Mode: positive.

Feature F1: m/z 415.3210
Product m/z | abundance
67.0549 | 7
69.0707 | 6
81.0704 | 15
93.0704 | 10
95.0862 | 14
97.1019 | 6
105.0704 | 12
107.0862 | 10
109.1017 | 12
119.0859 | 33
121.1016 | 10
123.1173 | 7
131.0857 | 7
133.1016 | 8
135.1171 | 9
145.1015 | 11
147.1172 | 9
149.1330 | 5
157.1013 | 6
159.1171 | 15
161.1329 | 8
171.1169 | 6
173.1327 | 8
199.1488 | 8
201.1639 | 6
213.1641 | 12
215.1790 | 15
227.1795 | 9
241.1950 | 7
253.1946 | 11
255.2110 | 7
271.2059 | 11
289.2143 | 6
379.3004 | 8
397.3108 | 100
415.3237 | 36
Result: Ion formula C27H43O3+; adduct and structure open. Likely class: Steroids and steroid derivatives. It comes off at 4.9 min.
Peak assignments: 67.0549 = C5H7+; 69.0707 = C5H9+; 81.0704 = C6H9+; 93.0704 = C7H9+; 95.0862 = C7H11+; 97.1019 = C7H13+; 105.0704 = C8H9+; 107.0862 = C8H11+; 109.1017 = C8H13+; 119.0859 = C9H11+; 121.1016 = C9H13+; 123.1173 = C9H15+; 131.0857 = C10H11+; 133.1016 = C10H13+; 135.1171 = C10H15+; 145.1015 = C11H13+; 147.1172 = C11H15+; 149.1330 = C11H17+; 157.1013 = C12H13+; 159.1171 = C12H15+; 161.1329 = C12H17+; 171.1169 = C13H15+; 173.1327 = C13H17+; 199.1488 = C15H19+; 201.1639 = C15H21+; 213.1641 = C16H21+; 215.1790 = C16H23+; 227.1795 = C17H23+; 241.1950 = C18H25+; 253.1946 = C19H25+; 255.2110 = C19H27+; 271.2059 = C19H27O+; 379.3004 = C27H39O+; 397.3108 = C27H41O2+; 415.3237 = C27H43O3+ precursor

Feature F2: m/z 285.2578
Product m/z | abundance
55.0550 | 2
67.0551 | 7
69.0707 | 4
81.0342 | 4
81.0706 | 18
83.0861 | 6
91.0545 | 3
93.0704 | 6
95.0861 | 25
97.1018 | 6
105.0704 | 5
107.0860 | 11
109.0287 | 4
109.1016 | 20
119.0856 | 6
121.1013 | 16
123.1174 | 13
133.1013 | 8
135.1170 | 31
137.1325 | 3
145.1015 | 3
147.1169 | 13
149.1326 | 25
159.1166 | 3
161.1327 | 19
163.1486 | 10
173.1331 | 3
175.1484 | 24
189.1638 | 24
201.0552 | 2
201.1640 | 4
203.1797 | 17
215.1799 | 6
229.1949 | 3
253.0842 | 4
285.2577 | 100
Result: Ion formula C21H33+; adduct and structure open. It comes off at 5.0 min.
Structure candidates, most likely first: pregnanediol, CC(O)C1CCC2C3CCC4CC(O)CCC4(C)C3CCC12C as [M+H-2H2O]+: 30%; C=C1CCC(=CC=C2CCCC3(C)C(C)CCC23)CC1C as [M+H]+: 6%; bolasterone m, CC1CC2CC(O)CCC2(C)C2CCC3(C)C(CCC3(C)O)C12 as [M+H-2H2O]+: 3%; not listed: 61%
Peak assignments: 55.0550 = C4H7+; 67.0551 = C5H7+; 69.0707 = C5H9+; 81.0706 = C6H9+; 83.0861 = C6H11+; 91.0545 = C7H7+; 93.0704 = C7H9+; 95.0861 = C7H11+; 97.1018 = C7H13+; 105.0704 = C8H9+; 107.0860 = C8H11+; 109.1016 = C8H13+; 119.0856 = C9H11+; 121.1013 = C9H13+; 123.1174 = C9H15+; 133.1013 = C10H13+; 135.1170 = C10H15+; 137.1325 = C10H17+; 145.1015 = C11H13+; 147.1169 = C11H15+; 149.1326 = C11H17+; 159.1166 = C12H15+; 161.1327 = C12H17+; 163.1486 = C12H19+; 173.1331 = C13H17+; 175.1484 = C13H19+; 189.1638 = C14H21+; 201.1640 = C15H21+; 203.1797 = C15H23+; 215.1799 = C16H23+; 229.1949 = C17H25+; 285.2577 = C21H33+ precursor

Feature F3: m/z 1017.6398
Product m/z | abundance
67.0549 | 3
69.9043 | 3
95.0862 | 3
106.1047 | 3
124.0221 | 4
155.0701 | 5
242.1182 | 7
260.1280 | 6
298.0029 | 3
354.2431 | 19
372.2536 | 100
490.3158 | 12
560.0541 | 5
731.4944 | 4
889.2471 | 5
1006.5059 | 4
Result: Unassigned. It comes off at 5.0 min.

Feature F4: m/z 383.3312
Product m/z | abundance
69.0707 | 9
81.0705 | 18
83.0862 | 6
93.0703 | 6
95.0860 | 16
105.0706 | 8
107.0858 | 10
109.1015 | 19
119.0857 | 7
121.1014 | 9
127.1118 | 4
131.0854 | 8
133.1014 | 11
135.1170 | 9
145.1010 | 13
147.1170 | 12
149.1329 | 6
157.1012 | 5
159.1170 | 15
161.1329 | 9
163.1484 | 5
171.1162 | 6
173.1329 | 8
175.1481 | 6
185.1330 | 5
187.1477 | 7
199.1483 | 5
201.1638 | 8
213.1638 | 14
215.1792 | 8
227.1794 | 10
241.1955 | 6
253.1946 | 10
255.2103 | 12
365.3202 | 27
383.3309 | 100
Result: Ion formula C27H43O+; adduct and structure open. It comes off at 5.0 min.
Structure candidates, most likely first: CC(C)=CCCC(C)C1CCC2C3C(O)CC4CC(O)CCC4(C)C3CC(O)C12C as [M+H-2H2O]+: 6%; 7-dehydrodesmosterol, CC(C)=CCCC(C)C1CCC2C3=CC=C4CC(O)CCC4(C)C3CCC21C as [M+H]+: 4%; not listed: 90%
Peak assignments: 69.0707 = C5H9+; 81.0705 = C6H9+; 83.0862 = C6H11+; 93.0703 = C7H9+; 95.0860 = C7H11+; 105.0706 = C8H9+; 107.0858 = C8H11+; 109.1015 = C8H13+; 119.0857 = C9H11+; 121.1014 = C9H13+; 127.1118 = C8H15O+; 131.0854 = C10H11+; 133.1014 = C10H13+; 135.1170 = C10H15+; 145.1010 = C11H13+; 147.1170 = C11H15+; 149.1329 = C11H17+; 157.1012 = C12H13+; 159.1170 = C12H15+; 161.1329 = C12H17+; 163.1484 = C12H19+; 171.1162 = C13H15+; 173.1329 = C13H17+; 175.1481 = C13H19+; 185.1330 = C14H17+; 187.1477 = C14H19+; 199.1483 = C15H19+; 201.1638 = C15H21+; 213.1638 = C16H21+; 215.1792 = C16H23+; 227.1794 = C17H23+; 241.1955 = C18H25+; 255.2103 = C19H27+; 365.3202 = C27H41+; 383.3309 = C27H43O+ precursor

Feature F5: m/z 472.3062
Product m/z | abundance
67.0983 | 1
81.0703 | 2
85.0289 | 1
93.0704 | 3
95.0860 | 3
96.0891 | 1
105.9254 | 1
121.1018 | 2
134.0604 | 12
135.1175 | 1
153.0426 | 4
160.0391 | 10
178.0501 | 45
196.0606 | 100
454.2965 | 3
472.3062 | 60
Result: The ion is best explained as C28H42NO5+. It comes off at 5.1 min.
Peak assignments: 134.0604 = C8H8NO+; 160.0391 = C9H6NO2+; 178.0501 = C9H8NO3+; 196.0606 = C9H10NO4+; 472.3062 = C28H42NO5+ precursor

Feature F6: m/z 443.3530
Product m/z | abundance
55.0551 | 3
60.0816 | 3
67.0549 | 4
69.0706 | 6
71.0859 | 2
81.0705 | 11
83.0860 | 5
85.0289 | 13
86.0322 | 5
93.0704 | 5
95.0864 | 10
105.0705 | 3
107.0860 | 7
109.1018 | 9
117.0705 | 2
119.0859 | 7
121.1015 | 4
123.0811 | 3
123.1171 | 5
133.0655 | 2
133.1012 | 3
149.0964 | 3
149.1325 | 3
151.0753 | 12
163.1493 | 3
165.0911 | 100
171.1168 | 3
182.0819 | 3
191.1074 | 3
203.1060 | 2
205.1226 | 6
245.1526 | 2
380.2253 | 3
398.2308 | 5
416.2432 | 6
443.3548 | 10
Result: Ion formula C29H47O3+; adduct and structure open. It comes off at 5.1 min.
Structure candidates, most likely first: CC(=CCCC(C)(O)C=Cc1c(C)c(O)c(C)c(C)c1O)CCC=C(C)CCCC(C)C as [M+H]+: 8%; 13'-carboxy-alpha-tocopherol, Cc1c(C)c2c(c(C)c1O)CCC(C)(CCCC(C)CCCC(C)CCCC(C)C(=O)O)O2 as [M+H-H2O]+: 4%; not listed: 88%
Peak assignments: 69.0706 = C5H9+; 81.0705 = C6H9+; 83.0860 = C6H11+; 85.0289 = C4H5O2+; 93.0704 = C7H9+; 95.0864 = C7H11+; 107.0860 = C8H11+; 109.1018 = C8H13+; 119.0859 = C9H11+; 121.1015 = C9H13+; 123.1171 = C9H15+; 151.0753 = C9H11O2+; 165.0911 = C10H13O2+; 205.1226 = C13H17O2+; 443.3548 = C29H47O3+ precursor

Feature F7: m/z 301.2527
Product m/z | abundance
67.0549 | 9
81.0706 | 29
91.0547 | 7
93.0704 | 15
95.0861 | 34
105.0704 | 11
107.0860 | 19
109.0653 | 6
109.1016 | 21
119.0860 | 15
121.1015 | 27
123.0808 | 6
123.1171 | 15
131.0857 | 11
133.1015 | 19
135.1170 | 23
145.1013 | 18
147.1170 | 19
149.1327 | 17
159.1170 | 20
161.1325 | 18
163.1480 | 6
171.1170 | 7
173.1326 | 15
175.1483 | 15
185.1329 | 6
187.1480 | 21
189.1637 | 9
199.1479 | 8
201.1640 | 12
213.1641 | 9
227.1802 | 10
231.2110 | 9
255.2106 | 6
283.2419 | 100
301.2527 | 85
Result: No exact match. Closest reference: Androsterone, CC12CCC3C(CCC4CC(O)CCC43C)C1CCC2=O ([M+H-H2O]+ 273.2213), shifted by +28.0313 (+C2H4). That gives C21H33O+. Treat the relationship as a lead only. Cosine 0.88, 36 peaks. It comes off at 5.1 min.
Peak assignments: 67.0549 = C5H7+; 81.0706 = C6H9+; 91.0547 = C7H7+; 93.0704 = C7H9+; 95.0861 = C7H11+; 105.0704 = C8H9+; 107.0860 = C8H11+; 109.0653 = C7H9O+; 109.1016 = C8H13+; 119.0860 = C9H11+; 121.1015 = C9H13+; 123.0808 = C8H11O+; 123.1171 = C9H15+; 131.0857 = C10H11+; 133.1015 = C10H13+; 135.1170 = C10H15+; 145.1013 = C11H13+; 147.1170 = C11H15+; 149.1327 = C11H17+; 159.1170 = C12H15+; 161.1325 = C12H17+; 163.1480 = C12H19+; 171.1170 = C13H15+; 173.1326 = C13H17+; 175.1483 = C13H19+; 185.1329 = C14H17+; 187.1480 = C14H19+; 189.1637 = C14H21+; 199.1479 = C15H19+; 201.1640 = C15H21+; 213.1641 = C16H21+; 227.1802 = C17H23+; 255.2106 = C19H27+; 283.2419 = C21H31+; 301.2527 = C21H33O+ precursor

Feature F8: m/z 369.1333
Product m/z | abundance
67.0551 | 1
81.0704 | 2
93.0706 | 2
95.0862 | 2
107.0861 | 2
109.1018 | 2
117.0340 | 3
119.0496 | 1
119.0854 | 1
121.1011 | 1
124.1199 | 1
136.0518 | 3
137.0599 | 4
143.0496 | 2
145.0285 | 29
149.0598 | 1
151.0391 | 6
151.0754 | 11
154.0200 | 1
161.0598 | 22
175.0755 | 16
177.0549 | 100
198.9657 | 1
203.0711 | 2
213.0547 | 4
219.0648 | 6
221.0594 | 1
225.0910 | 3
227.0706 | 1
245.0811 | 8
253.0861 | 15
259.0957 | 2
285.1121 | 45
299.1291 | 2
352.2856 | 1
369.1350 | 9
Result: [M+H]+, C21H20O6, COc1cc(C=CC(=O)CC(=O)C=Cc2ccc(O)c(OC)c2)ccc1O, curcumin [level 2] Could also be COc1ccc(C=CC(=O)CC(=O)C=Cc2cccc(O)c2OC)cc1O. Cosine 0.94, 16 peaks. It comes off at 5.1 min.
Peak assignments: 117.0340 = C8H5O+; 137.0599 = C8H9O2+; 145.0285 = C9H5O2+; 151.0391 = C8H7O3+; 151.0754 = C9H11O2+; 161.0598 = C10H9O2+; 175.0755 = C11H11O2+; 177.0549 = C10H9O3+; 203.0711 = C12H11O3+; 213.0547 = C13H9O3+; 219.0648 = C12H11O4+; 221.0594 = C15H9O2+; 225.0910 = C15H13O2+; 245.0811 = C14H13O4+; 253.0861 = C16H13O3+; 285.1121 = C17H17O4+; 299.1291 = C18H19O4+; 369.1350 = C21H21O6+ precursor

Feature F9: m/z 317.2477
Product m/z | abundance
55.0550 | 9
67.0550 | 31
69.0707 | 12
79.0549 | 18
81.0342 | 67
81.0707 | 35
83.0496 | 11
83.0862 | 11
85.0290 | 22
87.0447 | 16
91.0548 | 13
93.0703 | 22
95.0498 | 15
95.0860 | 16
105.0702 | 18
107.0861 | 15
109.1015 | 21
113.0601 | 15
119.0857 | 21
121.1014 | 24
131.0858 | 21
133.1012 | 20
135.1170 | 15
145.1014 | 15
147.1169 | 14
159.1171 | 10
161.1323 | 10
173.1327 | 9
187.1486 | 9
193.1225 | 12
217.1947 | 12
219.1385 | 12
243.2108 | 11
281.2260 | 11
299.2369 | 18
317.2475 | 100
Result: Ion formula C21H33O2+; adduct and structure open. It comes off at 5.2 min.
Structure candidates for C21H32O2 [M+H]+, most likely first: CCCCCC(=O)C=CC=CCCCCCCCc1ccco1 (in silico): 11%; not listed: 89%
Peak assignments: 55.0550 = C4H7+; 67.0550 = C5H7+; 69.0707 = C5H9+; 79.0549 = C6H7+; 81.0342 = C5H5O+; 81.0707 = C6H9+; 83.0496 = C5H7O+; 83.0862 = C6H11+; 85.0290 = C4H5O2+; 87.0447 = C4H7O2+; 91.0548 = C7H7+; 93.0703 = C7H9+; 95.0498 = C6H7O+; 95.0860 = C7H11+; 105.0702 = C8H9+; 107.0861 = C8H11+; 109.1015 = C8H13+; 113.0601 = C6H9O2+; 119.0857 = C9H11+; 121.1014 = C9H13+; 131.0858 = C10H11+; 133.1012 = C10H13+; 135.1170 = C10H15+; 145.1014 = C11H13+; 147.1169 = C11H15+; 159.1171 = C12H15+; 161.1323 = C12H17+; 173.1327 = C13H17+; 187.1486 = C14H19+; 193.1225 = C12H17O2+; 217.1947 = C16H25+; 219.1385 = C14H19O2+; 243.2108 = C18H27+; 281.2260 = C21H29+; 299.2369 = C21H31O+; 317.2475 = C21H33O2+ precursor

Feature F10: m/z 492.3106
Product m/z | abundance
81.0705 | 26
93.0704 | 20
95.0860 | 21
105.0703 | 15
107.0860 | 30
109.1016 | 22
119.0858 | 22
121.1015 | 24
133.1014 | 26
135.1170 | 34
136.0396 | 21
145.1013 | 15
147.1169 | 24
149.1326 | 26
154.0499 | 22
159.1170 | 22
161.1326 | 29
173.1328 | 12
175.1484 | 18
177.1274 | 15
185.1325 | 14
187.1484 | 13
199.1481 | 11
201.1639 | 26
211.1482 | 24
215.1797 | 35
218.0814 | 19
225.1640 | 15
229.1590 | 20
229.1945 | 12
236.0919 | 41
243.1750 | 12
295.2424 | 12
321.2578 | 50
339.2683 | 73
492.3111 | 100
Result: Ion formula probably C31H42NO4+. It comes off at 5.2 min.
Peak assignments: 81.0705 = C6H9+; 93.0704 = C7H9+; 95.0860 = C7H11+; 105.0703 = C8H9+; 107.0860 = C8H11+; 109.1016 = C8H13+; 119.0858 = C9H11+; 121.1015 = C9H13+; 133.1014 = C10H13+; 135.1170 = C10H15+; 136.0396 = C7H6NO2+; 145.1013 = C11H13+; 147.1169 = C11H15+; 149.1326 = C11H17+; 154.0499 = C7H8NO3+; 159.1170 = C12H15+; 161.1326 = C12H17+; 173.1328 = C13H17+; 175.1484 = C13H19+; 177.1274 = C12H17O+; 185.1325 = C14H17+; 187.1484 = C14H19+; 199.1481 = C15H19+; 201.1639 = C15H21+; 211.1482 = C16H19+; 215.1797 = C16H23+; 218.0814 = C12H12NO3+; 225.1640 = C17H21+; 229.1590 = C16H21O+; 236.0919 = C12H14NO4+; 243.1750 = C17H23O+; 295.2424 = C22H31+; 321.2578 = C24H33+; 339.2683 = C24H35O+; 492.3111 = C31H42NO4+ precursor

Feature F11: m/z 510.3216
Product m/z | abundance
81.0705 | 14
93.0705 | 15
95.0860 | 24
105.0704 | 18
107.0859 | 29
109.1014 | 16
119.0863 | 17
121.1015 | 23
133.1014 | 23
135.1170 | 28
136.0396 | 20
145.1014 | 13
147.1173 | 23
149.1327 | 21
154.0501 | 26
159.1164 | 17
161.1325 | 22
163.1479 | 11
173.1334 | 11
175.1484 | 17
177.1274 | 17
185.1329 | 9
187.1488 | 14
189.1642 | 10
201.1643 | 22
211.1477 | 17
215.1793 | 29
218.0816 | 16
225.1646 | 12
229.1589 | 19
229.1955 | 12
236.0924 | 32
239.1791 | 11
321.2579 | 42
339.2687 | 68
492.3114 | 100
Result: Ion formula probably C31H44NO5+. It comes off at 5.3 min.
Structure candidates for C31H45NO6 [M+H-H2O]+, most likely first: CC(CCC(=O)Nc1ccc(O)c(C(=O)O)c1)C1CCC2C3CCC4CC(O)CCC4(C)C3CC(O)C12C (in silico): 20%; not listed: 80%
Peak assignments: 81.0705 = C6H9+; 93.0705 = C7H9+; 95.0860 = C7H11+; 105.0704 = C8H9+; 107.0859 = C8H11+; 109.1014 = C8H13+; 119.0863 = C9H11+; 121.1015 = C9H13+; 133.1014 = C10H13+; 135.1170 = C10H15+; 136.0396 = C7H6NO2+; 145.1014 = C11H13+; 147.1173 = C11H15+; 149.1327 = C11H17+; 154.0501 = C7H8NO3+; 159.1164 = C12H15+; 161.1325 = C12H17+; 163.1479 = C12H19+; 173.1334 = C13H17+; 175.1484 = C13H19+; 177.1274 = C12H17O+; 185.1329 = C14H17+; 187.1488 = C14H19+; 189.1642 = C14H21+; 201.1643 = C15H21+; 211.1477 = C16H19+; 215.1793 = C16H23+; 218.0816 = C12H12NO3+; 225.1646 = C17H21+; 229.1589 = C16H21O+; 229.1955 = C17H25+; 236.0924 = C12H14NO4+; 239.1791 = C18H23+; 321.2579 = C24H33+; 339.2687 = C24H35O+; 492.3114 = C31H42NO4+

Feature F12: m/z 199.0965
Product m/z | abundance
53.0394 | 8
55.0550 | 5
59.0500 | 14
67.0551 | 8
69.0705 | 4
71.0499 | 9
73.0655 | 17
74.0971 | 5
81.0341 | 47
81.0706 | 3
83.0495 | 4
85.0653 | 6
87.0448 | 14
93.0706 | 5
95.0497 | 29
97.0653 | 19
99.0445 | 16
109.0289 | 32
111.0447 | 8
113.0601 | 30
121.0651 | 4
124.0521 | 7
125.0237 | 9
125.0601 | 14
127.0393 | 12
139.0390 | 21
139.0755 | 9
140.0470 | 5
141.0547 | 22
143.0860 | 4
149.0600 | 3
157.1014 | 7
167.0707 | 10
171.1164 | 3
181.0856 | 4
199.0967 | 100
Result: Ion formula probably C10H15O4+. Possibly formed in the source. It comes off at 5.3 min.
Peak assignments: 53.0394 = C4H5+; 55.0550 = C4H7+; 59.0500 = C3H7O+; 67.0551 = C5H7+; 69.0705 = C5H9+; 71.0499 = C4H7O+; 73.0655 = C4H9O+; 81.0341 = C5H5O+; 81.0706 = C6H9+; 83.0495 = C5H7O+; 85.0653 = C5H9O+; 87.0448 = C4H7O2+; 93.0706 = C7H9+; 95.0497 = C6H7O+; 97.0653 = C6H9O+; 99.0445 = C5H7O2+; 109.0289 = C6H5O2+; 111.0447 = C6H7O2+; 113.0601 = C6H9O2+; 121.0651 = C8H9O+; 124.0521 = C7H8O2+•; 125.0237 = C6H5O3+; 125.0601 = C7H9O2+; 127.0393 = C6H7O3+; 139.0390 = C7H7O3+; 139.0755 = C8H11O2+; 140.0470 = C7H8O3+•; 141.0547 = C7H9O3+; 149.0600 = C9H9O2+; 167.0707 = C9H11O3+; 181.0856 = C10H13O3+; 199.0967 = C10H15O4+ precursor

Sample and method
Species: Homo sapiens
Acquired on: Q Exactive
Material: feces
Method: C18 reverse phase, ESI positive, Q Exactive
Extract: methanol-water (1:1)
Treatment: anti-inflammatory diet
Time: visit T1
Clinical group: rheumatoid arthritis
Project: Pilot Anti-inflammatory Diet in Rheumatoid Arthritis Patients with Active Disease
Tags: rheumatoid arthritis, diet
